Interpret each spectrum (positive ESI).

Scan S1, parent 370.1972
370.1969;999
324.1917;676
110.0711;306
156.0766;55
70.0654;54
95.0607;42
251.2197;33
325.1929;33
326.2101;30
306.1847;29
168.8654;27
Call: Ion C17H28N3O6+, likely [M+H]+ of C17H27N3O6; structure open. Confidence 0.88. It comes off at 2.1 min.
Peaks:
370.1969 = C17H28N3O6+ precursor
324.1917 = C16H26N3O4+
156.0766 = C6H10N3O2+
110.0711 = C5H8N3+
95.0607 = C5H7N2+
70.0654 = C4H8N+
Structure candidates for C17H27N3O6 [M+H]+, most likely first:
O=C(O)CCCCCCCCC(O)C(=O)NC(Cc1cnc[nH]1)C(=O)O (in silico), p=0.09
O=C(O)CCCCCCCC(O)CC(=O)NC(Cc1cnc[nH]1)C(=O)O (in silico), p=0.05
none of these, p=0.86

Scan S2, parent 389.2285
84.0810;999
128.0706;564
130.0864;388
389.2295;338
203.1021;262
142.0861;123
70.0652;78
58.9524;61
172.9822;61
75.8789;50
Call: Ion C18H33N2O7+, likely [M+H]+ of C18H32N2O7; structure open. Confidence 0.92. It comes off at 1.8 min.
Peaks:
389.2295 = C18H33N2O7+ precursor
203.1021 = C8H15N2O4+
172.9822 = C4HN2O6+
142.0861 = C7H12NO2+
130.0864 = C6H12NO2+
128.0706 = C6H10NO2+
84.0810 = C5H10N+
70.0652 = C4H8N+

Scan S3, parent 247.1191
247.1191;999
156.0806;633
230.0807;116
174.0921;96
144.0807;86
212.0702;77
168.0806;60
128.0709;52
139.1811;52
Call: The ion is best explained as C12H15N4O2+. It comes off at 1.5 min.
Peaks:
247.1191 = C12H15N4O2+ precursor
174.0921 = C11H12NO+
156.0806 = C11H10N+
144.0807 = C10H10N+
128.0709 = C6H10NO2+

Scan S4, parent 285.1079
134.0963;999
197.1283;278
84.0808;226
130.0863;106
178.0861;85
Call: Formula only (level 4): C12H16N2O6, [M+H]+. It comes off at 1.9 min.
Peaks:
197.1283 = C10H17N2O2+
178.0861 = C10H12NO2+
134.0963 = C9H12N+
130.0863 = C6H12NO2+
84.0808 = C5H10N+

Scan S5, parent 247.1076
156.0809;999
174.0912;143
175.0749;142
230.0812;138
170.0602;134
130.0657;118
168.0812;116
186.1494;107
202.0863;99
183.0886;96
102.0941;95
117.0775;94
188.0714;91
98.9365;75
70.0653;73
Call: Ion C13H15N2O3+, likely [M+H]+ of C13H14N2O3; structure open. Confidence 0.94. It comes off at 1.5 min.
Peaks:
230.0812 = C13H12NO3+
202.0863 = C12H12NO2+
188.0714 = C11H10NO2+
175.0749 = C11H11O2+
174.0912 = C11H12NO+
170.0602 = C11H8NO+
168.0812 = C12H10N+
156.0809 = C11H10N+
130.0657 = C9H8N+
70.0653 = C4H8N+
Structure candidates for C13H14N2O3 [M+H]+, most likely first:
O=C(O)C1Cc2c([nH]c3ccccc23)C(CO)N1, p=0.36
N-Acetyltryptophan, CC(=O)NC(Cc1c[nH]c2ccccc12)C(=O)O, p=0.04
none of these, p=0.60

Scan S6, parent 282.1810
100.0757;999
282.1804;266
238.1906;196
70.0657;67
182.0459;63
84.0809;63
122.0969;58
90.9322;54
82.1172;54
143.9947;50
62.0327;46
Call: Composition C14H24N3O3+; not identified further. Confidence 0.98. It comes off at 2.0 min.
Peaks:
282.1804 = C14H24N3O3+ precursor
238.1906 = C13H24N3O+
122.0969 = C8H12N+
100.0757 = C5H10NO+
84.0809 = C5H10N+
70.0657 = C4H8N+

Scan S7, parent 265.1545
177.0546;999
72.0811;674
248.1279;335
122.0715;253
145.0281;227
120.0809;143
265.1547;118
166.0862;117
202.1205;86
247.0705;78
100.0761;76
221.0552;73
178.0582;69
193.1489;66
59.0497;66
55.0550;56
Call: Feruloylputrescine, COc1cc(C=CC(=O)NCCCCN)ccc1O; C14H20N2O3, [M+H]+. No standard was run. Confidence 0.90. It comes off at 1.9 min.
Peaks:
265.1547 = C14H21N2O3+ precursor
248.1279 = C14H18NO3+
177.0546 = C10H9O3+ feruloyl acylium
166.0862 = C9H12NO2+
145.0281 = C9H5O2+
120.0809 = C8H10N+
100.0761 = C5H10NO+
72.0811 = C4H10N+ (piece *CCCCN)
59.0497 = C3H7O+
55.0550 = C4H7+
Structure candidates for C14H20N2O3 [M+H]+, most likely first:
Feruloylputrescine, COc1cc(C=CC(=O)NCCCCN)ccc1O, p=0.90
none of these, p=0.10

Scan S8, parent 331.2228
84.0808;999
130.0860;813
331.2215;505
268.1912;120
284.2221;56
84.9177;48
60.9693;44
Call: Ion C16H31N2O5+, likely [M+H]+ of C16H30N2O5; structure open. Confidence 0.96. It comes off at 1.3 min.
Peaks:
331.2215 = C16H31N2O5+ precursor
268.1912 = C15H26NO3+
130.0860 = C6H12NO2+
84.0808 = C5H10N+
Structure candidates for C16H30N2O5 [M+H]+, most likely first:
NC(CCCCNC(=O)CCCCCCCCC(=O)O)C(=O)O (in silico), p=0.12
NCCCCC(NC(=O)CCCCCCCCC(=O)O)C(=O)O (in silico), p=0.07
none of these, p=0.81

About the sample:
Organism or sample type: Mus musculus
MS platform: Q Exactive
This injection: time: necropsy; sleep: sleep deprivation; material: stool; strain: C57BL/6N; latitude and longitude as deposited: 42.06 N, 87.67 W; treatment: MV; extract: methanol-water (1:1); method: C18 reverse phase, positive mode, Q Exactive
Project: ONR Primary - Stool
Accession: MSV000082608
